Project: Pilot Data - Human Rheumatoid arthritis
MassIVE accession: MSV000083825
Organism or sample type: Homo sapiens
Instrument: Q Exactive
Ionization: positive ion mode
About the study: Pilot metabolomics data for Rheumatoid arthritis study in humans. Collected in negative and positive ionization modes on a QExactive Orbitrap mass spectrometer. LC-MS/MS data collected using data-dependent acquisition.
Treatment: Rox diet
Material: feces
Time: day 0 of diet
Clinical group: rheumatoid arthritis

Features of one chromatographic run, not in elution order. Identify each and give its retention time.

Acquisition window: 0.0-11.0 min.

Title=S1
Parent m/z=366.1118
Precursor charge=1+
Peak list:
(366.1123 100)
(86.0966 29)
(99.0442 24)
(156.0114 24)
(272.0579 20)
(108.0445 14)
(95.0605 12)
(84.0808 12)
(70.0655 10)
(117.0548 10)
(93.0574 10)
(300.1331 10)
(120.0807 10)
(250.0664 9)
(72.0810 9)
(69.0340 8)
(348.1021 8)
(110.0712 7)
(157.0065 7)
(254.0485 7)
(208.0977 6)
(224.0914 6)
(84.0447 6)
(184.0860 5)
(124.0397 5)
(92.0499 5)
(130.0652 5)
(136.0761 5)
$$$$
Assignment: Peaks explained: 272.0579 C11H14NO5S+, 156.0114 C6H6NO2S+, 108.0445 C6H6NO+, 99.0442 C5H7O2+, 95.0605 C5H7N2+, 86.0966 C5H12N+. Ion formula probably C16H20N3O5S+. Confidence 0.84. Retention 2.0 min.
Structure candidates for C16H16N2O5S [M+NH4]+, most likely first: succisulfone, Nc1ccc(S(=O)(=O)c2ccc(NC(=O)CCC(=O)O)cc2)cc1 (0.30); not listed (0.70)

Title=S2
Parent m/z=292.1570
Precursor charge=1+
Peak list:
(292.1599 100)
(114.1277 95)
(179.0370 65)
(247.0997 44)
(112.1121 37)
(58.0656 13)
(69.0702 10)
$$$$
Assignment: Main product ions: 247.0997 C14H16ClN2+, 179.0370 C9H8ClN2+, 114.1277 C7H16N+, 112.1121 C7H14N+. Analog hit: Cletoquine | CC(CCCNCCO)Nc1ccnc2cc(Cl)ccc12 | [M+H]+ | delta -15.9949 | -O. That gives C16H22ClN3 ([M+H]+). Likely change: one oxygen fewer (a deoxy form). The scaffold is a hypothesis. Retention 1.9 min.

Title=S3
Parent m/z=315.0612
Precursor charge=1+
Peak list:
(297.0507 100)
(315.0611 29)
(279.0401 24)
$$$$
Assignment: Likely formula C15H10N2O6 ([M+H]+, ion C15H11N2O6+). Confidence 0.96. Retention 2.1 min.

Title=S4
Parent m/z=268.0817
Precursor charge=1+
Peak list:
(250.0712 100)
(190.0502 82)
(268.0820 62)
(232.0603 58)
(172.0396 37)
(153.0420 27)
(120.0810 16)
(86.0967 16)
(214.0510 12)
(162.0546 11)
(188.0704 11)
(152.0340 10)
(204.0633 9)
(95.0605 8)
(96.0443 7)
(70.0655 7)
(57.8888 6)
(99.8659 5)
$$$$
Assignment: Likely formula C12H13NO6 ([M+H]+, ion C12H14NO6+). Confidence 0.86. Retention 1.2 min.

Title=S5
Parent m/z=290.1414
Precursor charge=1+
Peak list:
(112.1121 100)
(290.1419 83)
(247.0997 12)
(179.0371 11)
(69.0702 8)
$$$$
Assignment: Peaks explained: 247.0997 C14H16ClN2+, 179.0371 C9H8ClN2+, 112.1121 C7H14N+, 69.0702 C5H9+. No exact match. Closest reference: Cletoquine, CC(CCCNCCO)Nc1ccnc2cc(Cl)ccc12 ([M+H]+ 308.1524), shifted by -18.0106 (-H2O). That gives C16H21ClN3+. The formula is firmer than the structure. Retention 1.7 min.

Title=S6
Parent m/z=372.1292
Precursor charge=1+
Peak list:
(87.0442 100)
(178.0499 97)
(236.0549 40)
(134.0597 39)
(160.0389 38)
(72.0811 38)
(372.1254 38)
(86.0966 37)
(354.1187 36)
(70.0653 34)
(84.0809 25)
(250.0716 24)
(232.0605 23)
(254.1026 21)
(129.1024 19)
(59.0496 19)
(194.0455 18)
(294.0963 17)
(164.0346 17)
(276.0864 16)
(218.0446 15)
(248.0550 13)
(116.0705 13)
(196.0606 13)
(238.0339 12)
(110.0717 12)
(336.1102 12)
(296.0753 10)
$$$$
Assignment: Fragment formulas: 236.0549 C11H10NO5+, 178.0499 C9H8NO3+, 160.0389 C9H6NO2+, 134.0597 C8H8NO+, 87.0442 C4H7O2+, 72.0811 C4H10N+. Likely formula C16H21NO9 ([M+H]+, ion C16H22NO9+). Confidence 0.94. Retention 2.1 min.

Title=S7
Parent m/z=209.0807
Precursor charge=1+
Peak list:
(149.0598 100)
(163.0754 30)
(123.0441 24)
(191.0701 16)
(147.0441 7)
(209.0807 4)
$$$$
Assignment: Main product ions: 191.0701 C11H11O3+, 163.0754 C10H11O2+, 149.0598 C9H9O2+, 123.0441 C7H7O2+. Ion formula C11H13O4+; adduct and structure open. Confidence 1.00. Retention 2.0 min.

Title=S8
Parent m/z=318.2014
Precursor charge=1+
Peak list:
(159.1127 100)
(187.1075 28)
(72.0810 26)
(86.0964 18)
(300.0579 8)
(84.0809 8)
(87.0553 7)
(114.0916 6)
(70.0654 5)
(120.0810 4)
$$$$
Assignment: Fragment formulas: 187.1075 C8H15N2O3+, 159.1127 C7H15N2O2+, 72.0810 C4H10N+. Likely formula C14H27N3O5 ([M+H]+, ion C14H28N3O5+). Class: Carboxylic acids and derivatives. Confidence 0.98. Retention 1.9 min.
Structure candidates for C14H27N3O5 [M+H]+, most likely first: Ser-Val-Leu, CC(C)CC(NC(=O)C(NC(=O)C(N)CO)C(C)C)C(=O)O (0.15); Ser-Val-Ile, CCC(C)C(NC(=O)C(NC(=O)C(N)CO)C(C)C)C(=O)O (0.12); not listed (0.73)

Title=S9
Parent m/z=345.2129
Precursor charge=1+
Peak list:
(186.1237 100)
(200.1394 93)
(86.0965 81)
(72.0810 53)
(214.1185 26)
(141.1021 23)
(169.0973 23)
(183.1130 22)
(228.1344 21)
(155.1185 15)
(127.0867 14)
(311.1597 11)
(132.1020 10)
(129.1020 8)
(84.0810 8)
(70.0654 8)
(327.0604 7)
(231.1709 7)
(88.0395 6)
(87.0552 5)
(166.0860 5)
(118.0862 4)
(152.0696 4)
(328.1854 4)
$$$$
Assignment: Main product ions: 200.1394 C9H18N3O2+, 186.1237 C8H16N3O2+, 86.0965 C5H12N+. Likely formula C15H28N4O5 ([M+H]+, ion C15H29N4O5+). Confidence 0.97. Retention 2.0 min.
Structure candidates for C15H28N4O5 [M+H]+, most likely first: Asn-Val-Ile, CCC(C)C(NC(=O)C(NC(=O)C(N)CC(N)=O)C(C)C)C(=O)O (0.11); Asn-Val-Leu, CC(C)CC(NC(=O)C(NC(=O)C(N)CC(N)=O)C(C)C)C(=O)O (0.05); not listed (0.84)

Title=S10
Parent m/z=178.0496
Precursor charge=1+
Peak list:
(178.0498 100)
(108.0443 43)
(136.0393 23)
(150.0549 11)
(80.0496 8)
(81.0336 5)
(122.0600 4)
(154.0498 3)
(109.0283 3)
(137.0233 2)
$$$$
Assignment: Assigned ions: 150.0549 C8H8NO2+, 136.0393 C7H6NO2+, 108.0443 C6H6NO+, 80.0496 C5H6N+. Ion formula C9H8NO3+; adduct and structure open. Class: Benzene and substituted derivatives. Confidence 1.00. Retention 1.5 min.

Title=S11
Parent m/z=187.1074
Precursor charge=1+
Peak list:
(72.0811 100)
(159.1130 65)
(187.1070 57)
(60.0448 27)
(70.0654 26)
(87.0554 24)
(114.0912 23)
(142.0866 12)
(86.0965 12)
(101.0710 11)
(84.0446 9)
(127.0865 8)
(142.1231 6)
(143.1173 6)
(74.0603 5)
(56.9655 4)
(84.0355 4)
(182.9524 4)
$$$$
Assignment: Peaks explained: 159.1130 C7H15N2O2+, 114.0912 C6H12NO+, 87.0554 C3H7N2O+, 72.0811 C4H10N+, 70.0654 C4H8N+, 60.0448 C2H6NO+. Ion formula C8H15N2O3+; adduct and structure open. Class: Carboxylic acids and derivatives. Confidence 1.00. Retention 2.0 min.
Structure candidates for C8H14N2O3 [M+H]+, most likely first: 3-(hydroxymethyl)-6-propan-2-ylpiperazine-2,5-dione, CC(C)C1NC(=O)C(CO)NC1=O (0.27); not listed (0.73)

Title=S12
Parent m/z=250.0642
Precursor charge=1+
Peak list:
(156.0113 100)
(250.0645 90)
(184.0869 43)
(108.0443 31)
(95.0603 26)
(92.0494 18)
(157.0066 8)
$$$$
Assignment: Fragment formulas: 184.0869 C11H10N3+, 156.0113 C6H6NO2S+. [M+H]+, C11H11N3O2S, Nc1ccc(S(=O)(=O)Nc2ccccn2)cc1, Sulfapyridine [level 2]. Retention 1.4 min.

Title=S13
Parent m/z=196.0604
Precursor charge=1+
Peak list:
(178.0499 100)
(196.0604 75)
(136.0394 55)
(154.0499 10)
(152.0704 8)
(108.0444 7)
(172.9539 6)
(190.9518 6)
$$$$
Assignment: Fragments: 178.0499 C9H8NO3+, 154.0499 C7H8NO3+, 152.0704 C8H10NO2+, 136.0394 C7H6NO2+, 108.0444 C6H6NO+. Likely formula C9H9NO4 ([M+H]+, ion C9H10NO4+). Confidence 0.94. Retention 1.2 min.

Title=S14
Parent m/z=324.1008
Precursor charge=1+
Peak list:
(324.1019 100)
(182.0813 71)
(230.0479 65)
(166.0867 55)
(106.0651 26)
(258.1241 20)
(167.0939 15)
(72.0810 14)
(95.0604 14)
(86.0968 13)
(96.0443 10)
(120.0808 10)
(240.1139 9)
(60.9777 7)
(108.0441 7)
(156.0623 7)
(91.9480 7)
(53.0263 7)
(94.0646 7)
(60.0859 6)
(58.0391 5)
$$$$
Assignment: Peaks explained: 230.0479 C9H12NO4S+, 182.0813 C9H12NO3+. Likely formula C14H17N3O4S ([M+H]+, ion C14H18N3O4S+). Confidence 0.95. Retention 1.8 min.
Structure candidates for C14H17N3O4S [M+H]+, most likely first: O=S(=O)(Nc1ccccn1)c1ccc(NCC(O)CO)cc1 (in silico) (0.21); not listed (0.79)

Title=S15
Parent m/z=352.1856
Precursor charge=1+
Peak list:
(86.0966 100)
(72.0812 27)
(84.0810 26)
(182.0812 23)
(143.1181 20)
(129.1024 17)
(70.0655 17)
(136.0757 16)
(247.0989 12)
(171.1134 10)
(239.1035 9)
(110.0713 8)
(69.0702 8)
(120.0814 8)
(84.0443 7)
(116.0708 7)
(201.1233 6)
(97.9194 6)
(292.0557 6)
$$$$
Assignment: Assigned ions: 182.0812 C9H12NO3+, 143.1181 C7H15N2O+, 129.1024 C6H13N2O+, 86.0966 C5H12N+, 84.0810 C5H10N+, 72.0812 C4H10N+. Likely formula C17H25N3O5 ([M+H]+, ion C17H26N3O5+). Class: Polypeptides. Confidence 0.97. Retention 2.0 min.
Structure candidates for C17H25N3O5 [M+H]+, most likely first: Ile-Gly-Tyr, CCC(C)C(N)C(=O)NCC(=O)NC(Cc1ccc(O)cc1)C(=O)O (0.47); Gly-Leu-Tyr, CC(C)CC(NC(=O)CN)C(=O)NC(Cc1ccc(O)cc1)C(=O)O (0.05); Leu-Gly-Tyr, CC(C)CC(N)C(=O)NCC(=O)NC(Cc1ccc(O)cc1)C(=O)O (0.03); not listed (0.45)

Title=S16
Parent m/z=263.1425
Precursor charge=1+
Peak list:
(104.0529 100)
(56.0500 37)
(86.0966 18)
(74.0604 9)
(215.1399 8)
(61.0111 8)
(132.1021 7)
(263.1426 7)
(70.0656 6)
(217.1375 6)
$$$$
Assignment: Assigned ions: 104.0529 C4H10NS+, 86.0966 C5H12N+, 56.0500 C3H6N+. Likely formula C11H22N2O3S ([M+H]+, ion C11H23N2O3S+). Class: Carboxylic acids and derivatives. Confidence 0.99. Retention 1.3 min.
Structure candidates for C11H22N2O3S [M+H]+, most likely first: methionylisoleucine, CCC(C)C(NC(=O)C(N)CCSC)C(=O)O (0.30); Met-Leu, CSCCC(N)C(=O)NC(CC(C)C)C(=O)O (0.17); not listed (0.53)

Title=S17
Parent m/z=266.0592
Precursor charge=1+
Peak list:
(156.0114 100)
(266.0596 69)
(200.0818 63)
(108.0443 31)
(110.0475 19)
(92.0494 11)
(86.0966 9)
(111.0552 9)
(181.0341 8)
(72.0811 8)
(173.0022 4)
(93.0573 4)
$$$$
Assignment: Main product ions: 200.0818 C11H10N3O+, 156.0114 C6H6NO2S+, 108.0443 C6H6NO+, 92.0494 C6H6N+. Likely formula C11H11N3O3S ([M+H]+, ion C11H12N3O3S+). Class: Benzene and substituted derivatives. Confidence 0.99. Retention 1.9 min.
Structure candidates for C11H11N3O3S [M+H]+, most likely first: 5-Hydroxysulfapyridine, Nc1ccc(S(=O)(=O)Nc2ccc(O)cn2)cc1 (0.36); Nc1ccc(S(=O)(=O)Nc2ncccc2O)cc1 (in silico) (0.05); not listed (0.59)

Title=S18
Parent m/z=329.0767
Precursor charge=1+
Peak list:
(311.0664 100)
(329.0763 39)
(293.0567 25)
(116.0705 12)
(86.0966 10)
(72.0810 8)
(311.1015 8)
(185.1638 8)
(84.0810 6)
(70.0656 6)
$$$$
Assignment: Fragments: 311.0664 C16H11N2O5+, 293.0567 C16H9N2O4+. Likely formula C16H12N2O6 ([M+H]+, ion C16H13N2O6+). Confidence 0.91. Retention 1.7 min.
Structure candidates for C16H12N2O6 [M+H]+, most likely first: Actinocin, Cc1c2oc3c(C)ccc(C(=O)O)c3nc-2c(C(=O)O)c(N)c1=O (0.21); O=C(O)c1cc(N=CC=Nc2ccc(O)c(C(=O)O)c2)ccc1O (0.11); O=C(O)c1cccc(N=CC=Nc2cccc(C(=O)O)c2O)c1O (0.07); O=C(O)c1cc(C=NN=Cc2ccc(O)c(C(=O)O)c2)ccc1O (0.06); not listed (0.55)

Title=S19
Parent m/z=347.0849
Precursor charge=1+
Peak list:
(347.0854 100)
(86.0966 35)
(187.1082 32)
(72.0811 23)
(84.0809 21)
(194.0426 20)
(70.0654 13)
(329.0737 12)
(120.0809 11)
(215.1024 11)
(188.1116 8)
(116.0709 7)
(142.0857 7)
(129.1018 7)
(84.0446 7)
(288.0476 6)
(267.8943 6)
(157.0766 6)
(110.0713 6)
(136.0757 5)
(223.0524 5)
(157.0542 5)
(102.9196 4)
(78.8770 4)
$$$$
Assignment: Likely formula C14H16N2O7 ([M+Na]+, ion C14H16N2NaO7+). Class: Carboxylic acids and derivatives. This ion alone may not settle the call. Confidence 0.93. Retention 2.0 min.

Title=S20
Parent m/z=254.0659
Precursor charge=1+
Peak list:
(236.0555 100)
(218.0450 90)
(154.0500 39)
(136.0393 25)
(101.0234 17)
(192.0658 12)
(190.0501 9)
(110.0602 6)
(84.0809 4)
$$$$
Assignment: Peaks explained: 236.0555 C11H10NO5+, 218.0450 C11H8NO4+, 154.0500 C7H8NO3+, 136.0393 C7H6NO2+. Likely formula C11H11NO6 ([M+H]+, ion C11H12NO6+). Class: Benzene and substituted derivatives. Confidence 0.99. Retention 2.0 min.
Structure candidates for C11H11NO6 [M+H]+, most likely first: 5-(3-carboxypropanoylamino)-2-hydroxybenzoic acid, O=C(O)CCC(=O)Nc1ccc(O)c(C(=O)O)c1 (0.49); 4-(3-carboxypropanoylamino)-2-hydroxybenzoic acid, O=C(O)CCC(=O)Nc1ccc(C(=O)O)c(O)c1 (0.12); not listed (0.39)
